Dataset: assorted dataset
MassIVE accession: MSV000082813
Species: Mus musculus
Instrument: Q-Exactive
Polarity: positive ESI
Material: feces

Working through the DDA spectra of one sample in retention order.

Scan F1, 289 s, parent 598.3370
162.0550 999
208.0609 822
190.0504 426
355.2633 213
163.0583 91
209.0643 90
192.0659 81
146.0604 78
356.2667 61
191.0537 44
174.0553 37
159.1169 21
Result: Unassigned.

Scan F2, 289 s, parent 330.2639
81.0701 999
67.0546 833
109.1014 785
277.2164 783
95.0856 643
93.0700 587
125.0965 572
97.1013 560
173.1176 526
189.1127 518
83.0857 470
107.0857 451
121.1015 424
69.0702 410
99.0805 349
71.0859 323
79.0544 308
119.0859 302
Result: The ion is C18H36NO4+. Confidence 1.00.

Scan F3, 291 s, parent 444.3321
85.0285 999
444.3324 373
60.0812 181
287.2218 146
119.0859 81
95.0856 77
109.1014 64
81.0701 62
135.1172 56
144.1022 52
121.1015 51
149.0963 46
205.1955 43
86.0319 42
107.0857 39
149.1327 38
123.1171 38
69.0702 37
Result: [M+H]+ of CAR 17:1;O2, C24H45NO6 (rule-based lipid annotation).

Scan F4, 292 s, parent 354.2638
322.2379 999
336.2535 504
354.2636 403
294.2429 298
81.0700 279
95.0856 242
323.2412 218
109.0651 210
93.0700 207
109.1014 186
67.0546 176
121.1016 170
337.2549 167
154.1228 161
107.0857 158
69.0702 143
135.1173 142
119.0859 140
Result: The ion is C20H36NO4+. Confidence 1.00.

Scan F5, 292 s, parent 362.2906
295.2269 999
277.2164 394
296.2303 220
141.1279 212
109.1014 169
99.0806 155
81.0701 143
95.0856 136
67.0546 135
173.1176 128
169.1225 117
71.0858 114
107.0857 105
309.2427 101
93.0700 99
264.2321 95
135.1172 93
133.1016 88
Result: Likely formula C19H36O5 ([M+NH4]+, ion C19H40NO5+). Confidence 0.99.

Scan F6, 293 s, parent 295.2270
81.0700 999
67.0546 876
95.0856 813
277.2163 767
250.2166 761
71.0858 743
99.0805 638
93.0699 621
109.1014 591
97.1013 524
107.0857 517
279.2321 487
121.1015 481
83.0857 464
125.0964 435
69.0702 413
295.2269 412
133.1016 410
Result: The ion is C18H31O3+. Confidence 1.00.

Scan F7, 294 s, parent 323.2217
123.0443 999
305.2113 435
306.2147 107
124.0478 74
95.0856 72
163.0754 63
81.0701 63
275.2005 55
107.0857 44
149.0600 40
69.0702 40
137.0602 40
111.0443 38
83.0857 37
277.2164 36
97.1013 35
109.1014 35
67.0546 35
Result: The ion is C19H31O4+. Confidence 1.00.

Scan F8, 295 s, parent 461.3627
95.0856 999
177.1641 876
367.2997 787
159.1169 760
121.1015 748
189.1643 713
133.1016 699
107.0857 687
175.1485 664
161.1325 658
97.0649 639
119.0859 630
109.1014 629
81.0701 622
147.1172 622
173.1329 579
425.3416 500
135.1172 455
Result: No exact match. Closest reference: Panaxatriol, CC1(C)CCCC(C)(C2CCC3(C)C2C(O)CC2C4(C)CCC(O)C(C)(C)C4C(O)CC23C)O1 ([M+H-H2O]+ 459.3833), shifted by +1.9793 (+O -CH2). That gives C29H49O4+. The formula is firmer than the structure.

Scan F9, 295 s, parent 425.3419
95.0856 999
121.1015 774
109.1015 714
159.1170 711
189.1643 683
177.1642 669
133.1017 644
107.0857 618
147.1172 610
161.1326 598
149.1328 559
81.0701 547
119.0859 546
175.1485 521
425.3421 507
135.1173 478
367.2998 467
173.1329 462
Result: The ion is C29H45O2+. Confidence 1.00.

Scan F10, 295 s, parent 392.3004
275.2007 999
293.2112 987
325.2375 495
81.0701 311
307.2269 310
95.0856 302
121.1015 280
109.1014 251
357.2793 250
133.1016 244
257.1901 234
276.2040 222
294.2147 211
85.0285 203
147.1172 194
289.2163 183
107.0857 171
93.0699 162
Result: Likely formula C20H38O6 ([M+NH4]+, ion C20H42NO6+). Class: Fatty Acyls. Confidence 0.98.
Ranked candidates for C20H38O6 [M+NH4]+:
  Dimethyl (+/-)-phloionate, COC(=O)CCCCCCCC(O)C(O)CCCCCCCC(=O)OC 20%
  other 80%

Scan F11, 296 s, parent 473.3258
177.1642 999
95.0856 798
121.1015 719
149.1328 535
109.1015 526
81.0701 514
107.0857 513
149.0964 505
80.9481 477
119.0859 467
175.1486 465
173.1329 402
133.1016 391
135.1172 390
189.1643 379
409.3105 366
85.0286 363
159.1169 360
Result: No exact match. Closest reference: Enoxolone, CC1(C(=O)O)CCC2(C)CCC3(C)C(=C2C1)CC(=O)C1C2(C)CCC(O)C(C)(C)C2CCC13C ([M+H]+ 471.3469), shifted by +1.9793 (+O -CH2). Likely C29H44O5, observed as [M+H]+. The scaffold is a hypothesis.

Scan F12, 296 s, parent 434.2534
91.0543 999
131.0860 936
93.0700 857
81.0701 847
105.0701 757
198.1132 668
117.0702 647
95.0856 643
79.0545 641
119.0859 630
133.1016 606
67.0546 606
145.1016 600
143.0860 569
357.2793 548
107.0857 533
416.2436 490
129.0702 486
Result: Likely formula C24H35NO6 ([M+H]+, ion C24H36NO6+). Confidence 0.73.

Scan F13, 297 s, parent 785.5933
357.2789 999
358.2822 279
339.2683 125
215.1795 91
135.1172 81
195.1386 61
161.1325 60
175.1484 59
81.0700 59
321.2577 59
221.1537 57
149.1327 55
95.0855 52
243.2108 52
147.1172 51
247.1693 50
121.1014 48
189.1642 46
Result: The ion is C48H81O8+. Confidence 1.00.
Ranked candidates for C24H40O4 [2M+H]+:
  Deoxycholic acid, CC(CCC(=O)O)C1CCC2C3CCC4CC(O)CCC4(C)C3CC(O)C12C 30%
  ChenoDeoxyCholic acid, CC(CCC(=O)O)C1CCC2C3C(O)CC4CC(O)CCC4(C)C3CCC12C 14%
  Hyodeoxycholic acid, CC(CCC(=O)O)C1CCC2C3CC(O)C4CC(O)CCC4(C)C3CCC12C 7%
  1beta,3alpha-Dihydroxy-5beta-cholan-24-oic Acid, CC(CCC(=O)O)C1CCC2C3CCC4CC(O)CC(O)C4(C)C3CCC12C 4%
  CC(CCC(=O)O)C1CCC2C3CCC4CC(O)CCC4(C)C3C(O)CC12C 4%
  other 41%

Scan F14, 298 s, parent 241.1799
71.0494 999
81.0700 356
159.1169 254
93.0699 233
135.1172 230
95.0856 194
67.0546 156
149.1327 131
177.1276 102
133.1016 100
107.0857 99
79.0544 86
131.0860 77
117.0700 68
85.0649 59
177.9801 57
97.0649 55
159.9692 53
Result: The ion is C14H25O3+. Confidence 0.99.

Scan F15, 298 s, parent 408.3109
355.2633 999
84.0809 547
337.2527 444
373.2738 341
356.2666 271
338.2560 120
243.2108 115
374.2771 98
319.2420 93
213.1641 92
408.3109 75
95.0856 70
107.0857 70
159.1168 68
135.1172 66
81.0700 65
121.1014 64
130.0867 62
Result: The ion is C24H42NO4+. Confidence 1.00.

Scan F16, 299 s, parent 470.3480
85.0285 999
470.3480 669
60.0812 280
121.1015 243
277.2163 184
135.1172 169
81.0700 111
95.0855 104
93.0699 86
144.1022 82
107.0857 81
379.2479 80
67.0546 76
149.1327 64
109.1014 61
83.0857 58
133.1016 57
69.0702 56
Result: Lipid: CAR 19:2;O2 (C26H47NO6, [M+H]+).

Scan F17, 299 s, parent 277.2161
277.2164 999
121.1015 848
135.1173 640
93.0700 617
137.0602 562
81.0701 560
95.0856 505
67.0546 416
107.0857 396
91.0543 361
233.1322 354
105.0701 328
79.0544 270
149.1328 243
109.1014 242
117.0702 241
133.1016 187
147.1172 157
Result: The ion is C18H29O2+. Confidence 1.00.

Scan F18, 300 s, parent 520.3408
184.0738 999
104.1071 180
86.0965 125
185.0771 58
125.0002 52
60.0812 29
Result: [M+H]+ of LPC 18:2, C26H50NO7P (rule-based lipid annotation). The chain is known only by its carbons and double bonds.

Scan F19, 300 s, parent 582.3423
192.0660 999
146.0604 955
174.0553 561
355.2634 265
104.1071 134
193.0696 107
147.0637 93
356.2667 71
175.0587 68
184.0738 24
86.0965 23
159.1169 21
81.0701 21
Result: Likely formula C34H47NO7 ([M+H]+, ion C34H48NO7+). Class: Steroids and steroid derivatives. Confidence 0.96.
Ranked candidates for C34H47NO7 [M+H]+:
  CC(CCC(=O)O)C1CCC2C3C(O)CC4CC(OC(=O)CC5C(=O)Nc6ccccc65)CCC4(C)C3CC(O)C12C (in silico) 17%
  other 83%

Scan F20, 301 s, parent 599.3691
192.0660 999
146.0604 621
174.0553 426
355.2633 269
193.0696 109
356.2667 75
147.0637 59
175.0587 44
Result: Likely formula C34H47NO7 ([M+NH4]+, ion C34H51N2O7+). Confidence 0.98.
Ranked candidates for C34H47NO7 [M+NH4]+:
  CC(CCC(=O)O)C1CCC2C3C(O)CC4CC(OC(=O)CC5C(=O)Nc6ccccc65)CCC4(C)C3CC(O)C12C (in silico) 15%
  other 85%

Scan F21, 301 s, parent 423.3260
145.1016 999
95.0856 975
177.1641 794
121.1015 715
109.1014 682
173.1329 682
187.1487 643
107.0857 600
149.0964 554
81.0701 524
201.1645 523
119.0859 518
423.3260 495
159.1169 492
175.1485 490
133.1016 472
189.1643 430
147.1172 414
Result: The ion is C29H43O2+. Confidence 0.92.

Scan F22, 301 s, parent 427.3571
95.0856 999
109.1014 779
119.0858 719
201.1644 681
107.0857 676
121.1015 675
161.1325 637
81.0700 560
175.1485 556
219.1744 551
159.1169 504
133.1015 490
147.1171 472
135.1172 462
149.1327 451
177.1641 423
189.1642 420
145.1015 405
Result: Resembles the [M+H]+ spectrum of a known compound (CC(=CCCC(C)C1CCC2(C)C3=CCC4C(C)(C)C(=O)CCC4(C)C3CCC12C)C(=O)O, m/z 455.3520); the precursor differs by -CO. That gives C29H46O2 ([M+H]+). The formula is firmer than the structure.

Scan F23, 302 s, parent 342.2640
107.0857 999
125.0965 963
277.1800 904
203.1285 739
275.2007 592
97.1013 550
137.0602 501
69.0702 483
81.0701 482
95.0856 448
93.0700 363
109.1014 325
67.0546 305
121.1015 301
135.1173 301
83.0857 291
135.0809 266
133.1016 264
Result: The ion is C19H36NO4+. Confidence 0.98.

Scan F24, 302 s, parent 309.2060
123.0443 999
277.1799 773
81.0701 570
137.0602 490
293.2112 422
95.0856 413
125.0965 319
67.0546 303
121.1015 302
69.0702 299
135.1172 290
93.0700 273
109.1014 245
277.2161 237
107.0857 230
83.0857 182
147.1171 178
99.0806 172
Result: The ion is C18H29O4+. Confidence 0.99.

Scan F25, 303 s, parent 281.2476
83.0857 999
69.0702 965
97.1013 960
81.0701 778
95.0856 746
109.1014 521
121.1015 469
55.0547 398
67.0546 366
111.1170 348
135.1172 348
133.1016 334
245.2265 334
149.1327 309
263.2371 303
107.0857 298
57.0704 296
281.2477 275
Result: The ion is C18H33O2+. Confidence 1.00.

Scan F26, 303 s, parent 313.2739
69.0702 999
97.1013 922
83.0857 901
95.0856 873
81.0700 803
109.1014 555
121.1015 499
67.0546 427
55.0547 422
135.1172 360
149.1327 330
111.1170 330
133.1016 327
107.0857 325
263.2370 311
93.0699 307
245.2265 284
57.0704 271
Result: The ion is C19H37O3+. Confidence 1.00.

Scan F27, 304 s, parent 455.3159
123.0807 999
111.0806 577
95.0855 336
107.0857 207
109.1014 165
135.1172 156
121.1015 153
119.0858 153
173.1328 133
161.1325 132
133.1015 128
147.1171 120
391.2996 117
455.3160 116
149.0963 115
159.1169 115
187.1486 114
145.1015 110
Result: Level 3: related to the [M+H-H2O]+ ion of enoxolone, CC1(C(=O)O)CCC2(C)CCC3(C)C(=CC(=O)C4C5(C)CCC(O)C(C)(C)C5CCC43C)C2C1, with +O -CH2 (+1.9793 Da). Ion formula C29H43O4+. The formula is firmer than the structure.

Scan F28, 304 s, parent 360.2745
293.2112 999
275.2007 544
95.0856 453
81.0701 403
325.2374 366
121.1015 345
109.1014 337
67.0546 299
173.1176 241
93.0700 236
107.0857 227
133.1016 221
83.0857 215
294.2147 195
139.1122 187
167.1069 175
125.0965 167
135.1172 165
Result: Likely formula C19H34O5 ([M+NH4]+, ion C19H38NO5+). Confidence 0.96.

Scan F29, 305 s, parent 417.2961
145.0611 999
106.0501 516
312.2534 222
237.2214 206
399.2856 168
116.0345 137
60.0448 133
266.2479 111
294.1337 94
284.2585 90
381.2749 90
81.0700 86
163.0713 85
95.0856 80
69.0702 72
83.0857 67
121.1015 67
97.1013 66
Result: Likely formula C21H40N2O6 ([M+H]+, ion C21H41N2O6+). Confidence 0.99.
Ranked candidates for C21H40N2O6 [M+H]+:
  CCCCCCCCCCCCCC(O)CC(=O)NCC(=O)NC(CO)C(=O)O (in silico) 15%
  CC(C)CCCCCCCCCCC(O)CC(=O)NCC(=O)NC(CO)C(=O)O (in silico) 6%
  other 79%
